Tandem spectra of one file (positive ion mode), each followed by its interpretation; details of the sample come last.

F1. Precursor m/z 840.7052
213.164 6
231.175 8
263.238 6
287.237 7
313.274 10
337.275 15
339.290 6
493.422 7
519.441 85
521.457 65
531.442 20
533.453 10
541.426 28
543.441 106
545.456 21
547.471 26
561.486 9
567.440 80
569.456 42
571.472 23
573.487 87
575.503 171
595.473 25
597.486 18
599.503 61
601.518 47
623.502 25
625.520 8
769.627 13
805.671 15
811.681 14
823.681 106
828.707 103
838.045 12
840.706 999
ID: Fragments: 823.681 C53H91O6+, 575.503 C37H67O4+, 543.441 C35H59O4+. Composition C53H94NO6+; not identified further. Confidence 0.99. Eluted at 9.6 min.

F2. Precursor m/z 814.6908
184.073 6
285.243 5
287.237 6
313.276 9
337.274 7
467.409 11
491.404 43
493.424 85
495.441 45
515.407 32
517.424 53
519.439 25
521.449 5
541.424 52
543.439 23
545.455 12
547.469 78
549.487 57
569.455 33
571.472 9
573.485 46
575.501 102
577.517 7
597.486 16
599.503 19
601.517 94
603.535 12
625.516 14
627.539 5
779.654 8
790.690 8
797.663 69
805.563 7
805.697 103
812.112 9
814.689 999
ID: Level 3: TG 48:5 | C51H88O6 | [M+NH4]+. Sum composition; the individual chains are not resolved. Eluted at 9.6 min.

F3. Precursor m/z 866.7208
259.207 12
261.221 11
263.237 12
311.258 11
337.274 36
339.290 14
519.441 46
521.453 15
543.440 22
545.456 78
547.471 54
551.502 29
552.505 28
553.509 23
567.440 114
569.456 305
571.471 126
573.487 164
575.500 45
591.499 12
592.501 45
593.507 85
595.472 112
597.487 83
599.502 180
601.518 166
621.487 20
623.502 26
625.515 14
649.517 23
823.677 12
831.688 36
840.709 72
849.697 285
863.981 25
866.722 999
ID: Composition C55H96NO6+; not identified further. Class: Glycerolipids. Confidence 0.99. Eluted at 9.6 min.

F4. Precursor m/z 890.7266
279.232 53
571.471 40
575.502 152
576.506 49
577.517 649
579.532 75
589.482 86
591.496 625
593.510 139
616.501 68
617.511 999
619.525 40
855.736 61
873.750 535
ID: Best ion formula, uncertain: C57H96NO6+. Eluted at 9.5 min.

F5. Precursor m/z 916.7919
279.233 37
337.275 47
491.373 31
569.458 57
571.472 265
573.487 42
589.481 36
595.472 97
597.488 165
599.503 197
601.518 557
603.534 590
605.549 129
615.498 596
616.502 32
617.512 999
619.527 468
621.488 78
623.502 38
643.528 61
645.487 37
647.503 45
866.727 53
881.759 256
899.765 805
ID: Assigned ions: 899.765 C57H103O7+, 617.512 C39H69O5+. C57H106NO7+; most likely C57H102O7 as [M+NH4]+. No structure assigned. Confidence 0.97. Eluted at 9.6 min.

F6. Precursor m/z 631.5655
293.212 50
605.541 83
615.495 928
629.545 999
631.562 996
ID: No confident match or formula. Eluted at 9.5 min.

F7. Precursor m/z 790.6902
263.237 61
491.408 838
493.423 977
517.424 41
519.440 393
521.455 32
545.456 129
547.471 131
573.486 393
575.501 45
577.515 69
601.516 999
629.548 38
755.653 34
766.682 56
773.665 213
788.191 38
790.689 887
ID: [M+NH4]+ of TG 46:3, C49H88O6 (rule-based lipid annotation). Eluted at 9.6 min.

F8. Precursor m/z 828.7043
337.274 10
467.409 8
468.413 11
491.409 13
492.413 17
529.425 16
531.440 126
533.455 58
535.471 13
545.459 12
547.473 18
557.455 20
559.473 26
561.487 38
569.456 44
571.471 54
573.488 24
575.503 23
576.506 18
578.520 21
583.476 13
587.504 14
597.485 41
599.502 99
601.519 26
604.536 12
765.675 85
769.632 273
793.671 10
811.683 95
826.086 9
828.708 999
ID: [M+NH4]+ of TG 49:5, C52H90O6 (rule-based lipid annotation). Only the total of carbons and double bonds is known. Eluted at 9.6 min.

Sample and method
Organism: Rattus norvegicus
Preparation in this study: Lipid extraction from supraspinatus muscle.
Material: supraspinatus muscle
Health: rotator cuff tear
Setting: left shoulder
Time: 60 days after surgery
Title: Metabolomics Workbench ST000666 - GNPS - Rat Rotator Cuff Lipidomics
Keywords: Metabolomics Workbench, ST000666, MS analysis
